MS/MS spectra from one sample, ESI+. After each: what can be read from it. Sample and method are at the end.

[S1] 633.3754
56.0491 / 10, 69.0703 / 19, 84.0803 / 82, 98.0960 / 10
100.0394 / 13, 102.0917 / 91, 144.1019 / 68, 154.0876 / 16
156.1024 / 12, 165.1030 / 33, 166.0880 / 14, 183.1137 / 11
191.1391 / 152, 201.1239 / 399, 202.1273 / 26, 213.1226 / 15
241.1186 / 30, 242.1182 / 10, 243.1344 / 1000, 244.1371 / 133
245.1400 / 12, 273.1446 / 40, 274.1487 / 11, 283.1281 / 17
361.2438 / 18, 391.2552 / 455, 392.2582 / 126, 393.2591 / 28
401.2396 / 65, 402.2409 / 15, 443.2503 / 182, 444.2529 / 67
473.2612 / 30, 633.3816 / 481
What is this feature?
Likely formula C28H52N6O10 ([M+H]+, ion C28H53N6O10+). Eluted at 10.5 min.
Structure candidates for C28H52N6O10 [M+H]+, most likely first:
CC(=O)N(O)CCCCCNC(=O)CCC(=O)N(O)CCCCCNC(=O)CCC(=O)N(O)CCCCCNC(=O)C(C)O (in silico) (0.20)
not listed (0.80)
Assigned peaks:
84.0803: C5H10N+
102.0917: C5H12NO+
144.1019: C7H14NO2+
191.1391: C8H19N2O3+
201.1239: C9H17N2O3+
391.2552: C17H35N4O6+
443.2503: C20H35N4O7+
633.3816: precursor

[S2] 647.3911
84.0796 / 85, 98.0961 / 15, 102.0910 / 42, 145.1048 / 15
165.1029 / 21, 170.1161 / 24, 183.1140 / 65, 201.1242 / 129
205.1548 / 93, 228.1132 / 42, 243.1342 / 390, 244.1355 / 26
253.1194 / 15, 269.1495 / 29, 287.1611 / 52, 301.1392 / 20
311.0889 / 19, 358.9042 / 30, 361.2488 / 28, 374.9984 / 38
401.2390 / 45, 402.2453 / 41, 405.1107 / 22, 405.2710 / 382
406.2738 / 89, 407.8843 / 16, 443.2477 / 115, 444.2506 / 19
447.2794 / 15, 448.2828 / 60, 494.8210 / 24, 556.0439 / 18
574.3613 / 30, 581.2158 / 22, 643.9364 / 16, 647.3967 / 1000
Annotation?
Likely formula C29H54N6O10 ([M+H]+, ion C29H55N6O10+). Likely class: Fatty Acyls. Eluted at 10.6 min.
Assigned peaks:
102.0910: C5H12NO+
165.1029: C9H13N2O+
201.1242: C9H17N2O3+
205.1548: C9H21N2O3+
228.1132: C13H14N3O+
269.1495: C13H21N2O4+
301.1392: C13H21N2O6+
361.2488: C21H33N2O3+
402.2453: C15H36N3O9+
405.2710: C18H37N4O6+
647.3967: precursor

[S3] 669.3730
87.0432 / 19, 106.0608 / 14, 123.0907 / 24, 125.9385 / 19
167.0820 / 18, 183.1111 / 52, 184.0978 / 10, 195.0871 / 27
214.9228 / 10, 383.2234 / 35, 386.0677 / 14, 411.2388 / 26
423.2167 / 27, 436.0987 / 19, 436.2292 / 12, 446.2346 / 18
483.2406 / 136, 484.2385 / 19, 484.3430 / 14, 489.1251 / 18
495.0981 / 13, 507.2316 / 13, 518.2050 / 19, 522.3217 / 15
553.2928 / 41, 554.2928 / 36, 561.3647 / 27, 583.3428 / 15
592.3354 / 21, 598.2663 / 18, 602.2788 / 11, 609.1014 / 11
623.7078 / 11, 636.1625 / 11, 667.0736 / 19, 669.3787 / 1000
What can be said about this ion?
Likely formula C29H54N6O10 ([M+Na]+, ion C29H54N6NaO10+). Likely class: Fatty Acyls. Another ion of the same compound would help confirm this. Eluted at 10.6 min.
Assigned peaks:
87.0432: C4H7O2+
167.0820: C8H11N2O2+
183.1111: C7H16N2NaO2+
184.0978: C9H14NO3+
383.2234: C13H31N6O7+
386.0677: C11H15N4NaO10+•
411.2388: C22H35O7+
484.3430: C28H44N4O3+•
507.2316: C23H36N2NaO9+
561.3647: C28H50N4NaO6+
592.3354: C29H46N5O8+
669.3787: precursor

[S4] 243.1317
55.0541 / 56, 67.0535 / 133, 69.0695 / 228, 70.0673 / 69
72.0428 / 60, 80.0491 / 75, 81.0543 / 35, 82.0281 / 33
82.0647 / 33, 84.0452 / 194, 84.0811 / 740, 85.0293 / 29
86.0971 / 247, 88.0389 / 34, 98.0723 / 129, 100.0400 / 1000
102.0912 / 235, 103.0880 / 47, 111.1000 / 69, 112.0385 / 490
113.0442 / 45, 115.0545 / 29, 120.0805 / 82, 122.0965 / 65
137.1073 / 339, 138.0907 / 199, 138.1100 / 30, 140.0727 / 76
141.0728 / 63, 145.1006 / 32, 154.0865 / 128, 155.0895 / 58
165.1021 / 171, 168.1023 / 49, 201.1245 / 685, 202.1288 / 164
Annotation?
Likely formula C11H18N2O4 ([M+H]+, ion C11H19N2O4+). Likely class: Carboxylic acids and derivatives. Eluted at 10.9 min.
Structure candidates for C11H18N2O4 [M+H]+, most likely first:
UNII-73HDP58ZFK, CC(=O)N(O)CCCCCN1C(=O)CCC1=O (0.15)
not listed (0.85)
Assigned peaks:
55.0541: C4H7+
67.0535: C5H7+
69.0695: C5H9+
80.0491: C5H6N+
84.0452: C4H6NO+
84.0811: C5H10N+
86.0971: C5H12N+
100.0400: C4H6NO2+
102.0912: C5H12NO+
112.0385: C5H6NO2+
120.0805: C8H10N+
122.0965: C8H12N+
137.1073: C8H13N2+
138.0907: C8H12NO+
154.0865: C8H12NO2+
165.1021: C9H13N2O+
168.1023: C9H14NO2+
201.1245: C9H17N2O3+

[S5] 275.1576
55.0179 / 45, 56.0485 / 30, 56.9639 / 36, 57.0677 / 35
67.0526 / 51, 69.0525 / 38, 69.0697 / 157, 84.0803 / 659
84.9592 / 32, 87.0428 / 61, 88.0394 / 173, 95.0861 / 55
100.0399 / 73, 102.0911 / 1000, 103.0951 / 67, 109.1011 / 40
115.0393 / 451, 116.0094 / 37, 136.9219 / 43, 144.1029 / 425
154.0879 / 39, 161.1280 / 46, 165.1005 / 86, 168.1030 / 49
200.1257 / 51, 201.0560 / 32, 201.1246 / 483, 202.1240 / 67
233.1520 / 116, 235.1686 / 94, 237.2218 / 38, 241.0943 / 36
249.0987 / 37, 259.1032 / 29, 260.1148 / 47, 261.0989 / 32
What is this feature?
Likely formula C12H22N2O5 ([M+H]+, ion C12H23N2O5+). Likely class: Fatty Acyls. Eluted at 10.9 min.
Structure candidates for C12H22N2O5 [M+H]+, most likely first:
COC(=O)CCC(=O)NCCCCCN(O)C(C)=O (in silico) (0.18)
not listed (0.82)
Assigned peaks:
55.0179: C3H3O+
69.0697: C5H9+
84.0803: C5H10N+
88.0394: C3H6NO2+
95.0861: C7H11+
100.0399: C4H6NO2+
102.0911: C5H12NO+
115.0393: C5H7O3+
144.1029: C7H14NO2+
161.1280: C7H17N2O2+

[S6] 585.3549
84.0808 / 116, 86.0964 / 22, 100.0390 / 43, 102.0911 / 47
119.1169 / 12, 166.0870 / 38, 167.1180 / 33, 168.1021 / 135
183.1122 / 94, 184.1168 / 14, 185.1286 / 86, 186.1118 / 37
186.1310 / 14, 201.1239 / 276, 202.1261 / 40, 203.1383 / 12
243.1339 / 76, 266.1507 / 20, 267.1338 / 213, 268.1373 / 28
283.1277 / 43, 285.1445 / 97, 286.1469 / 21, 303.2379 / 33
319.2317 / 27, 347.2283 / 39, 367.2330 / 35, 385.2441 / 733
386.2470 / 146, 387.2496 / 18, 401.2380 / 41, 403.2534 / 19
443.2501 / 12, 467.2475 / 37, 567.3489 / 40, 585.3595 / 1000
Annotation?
Level 2: dehydroxynocardamine | C27H48N6O8 | [M+H]+ | O=C1CCC(=O)NCCCCCN(O)C(=O)CCC(=O)NCCCCCN(O)C(=O)CCC(=O)NCCCCCN1. Compound class: Macrolactams. Eluted at 11.3 min.
Assigned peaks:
84.0808: C5H10N+
86.0964: C5H12N+
100.0390: C4H6NO2+
102.0911: C5H12NO+
166.0870: C9H12NO2+
167.1180: C9H15N2O+
168.1021: C9H14NO2+
183.1122: C9H15N2O2+
185.1286: C9H17N2O2+
186.1118: C9H16NO3+
201.1239: C9H17N2O3+
203.1383: C9H19N2O3+
266.1507: C13H20N3O3+
267.1338: C13H19N2O4+
303.2379: C14H31N4O3+
385.2441: C18H33N4O5+
401.2380: C18H33N4O6+
585.3595: precursor

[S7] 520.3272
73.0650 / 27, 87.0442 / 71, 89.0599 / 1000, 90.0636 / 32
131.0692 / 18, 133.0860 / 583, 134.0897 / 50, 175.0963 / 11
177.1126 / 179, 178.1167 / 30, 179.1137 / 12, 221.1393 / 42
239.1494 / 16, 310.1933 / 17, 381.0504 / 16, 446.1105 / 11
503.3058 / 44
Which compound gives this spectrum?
[M+NH4]+ of C22H46O12: undecaethylene glycol, OCCOCCOCCOCCOCCOCCOCCOCCOCCOCCOCCO. Likely class: Organooxygen compounds. Eluted at 11.6 min.
Structure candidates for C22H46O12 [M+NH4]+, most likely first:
undecaethylene glycol, OCCOCCOCCOCCOCCOCCOCCOCCOCCOCCOCCO (0.96)
not listed (0.04)
Assigned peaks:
87.0442: C4H7O2+
89.0599: C4H9O2+ (*CCOCCO)
133.0860: C6H13O3+ (*CCOCCOCCO)
177.1126: C8H17O4+ (*CCOCCOCCOCCO)
221.1393: C10H21O5+ (*CCOCCOCCOCCOCCO)
503.3058: C22H47O12+

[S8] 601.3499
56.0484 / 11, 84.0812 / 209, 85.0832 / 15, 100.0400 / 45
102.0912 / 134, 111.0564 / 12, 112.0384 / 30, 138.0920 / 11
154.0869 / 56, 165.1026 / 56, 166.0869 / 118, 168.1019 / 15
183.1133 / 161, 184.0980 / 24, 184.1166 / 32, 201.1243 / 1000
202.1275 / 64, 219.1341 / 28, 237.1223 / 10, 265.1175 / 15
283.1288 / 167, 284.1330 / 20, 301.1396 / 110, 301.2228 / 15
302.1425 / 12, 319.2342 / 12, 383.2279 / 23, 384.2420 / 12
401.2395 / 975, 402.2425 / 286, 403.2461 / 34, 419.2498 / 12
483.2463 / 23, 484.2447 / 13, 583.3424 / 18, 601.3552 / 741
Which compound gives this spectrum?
[M+H]+, C27H48N6O9, C1CC(=O)NCCCCCN(O)C(=O)CCC(=O)NCCCCCN(O)C(=O)CCC(=O)NCCCCCN(O)C1=O, deferrioxamine E [level 2]. Class: Macrolactams. Eluted at 11.8 min.
Assigned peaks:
84.0812: C5H10N+
100.0400: C4H6NO2+
102.0912: C5H12NO+
138.0920: C8H12NO+
154.0869: C8H12NO2+
165.1026: C9H13N2O+
166.0869: C9H12NO2+
168.1019: C9H14NO2+
183.1133: C9H15N2O2+
201.1243: C9H17N2O3+
219.1341: C9H19N2O4+
283.1288: C13H19N2O5+
319.2342: C14H31N4O4+
401.2395: C18H33N4O6+
419.2498: C18H35N4O7+
483.2463: C22H35N4O8+
583.3424: C27H47N6O8+
601.3552: precursor

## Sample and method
Species: Streptomyces sp.
Preparation in this study: Extracts of broth and mycelium from cultures in medium A and GYM, some with XAD resin; Agilent 6550 Q-TOF LC-MS; data converted to mzXML.
Strain: CBMAI 2043
Extract: XAD resin adsorption
Medium: GYM
Material: culture broth
Project: Endophytic Streptomyces sp. CBMAI 2043
Tags: Streptomyces, endophytic, Citrus
MassIVE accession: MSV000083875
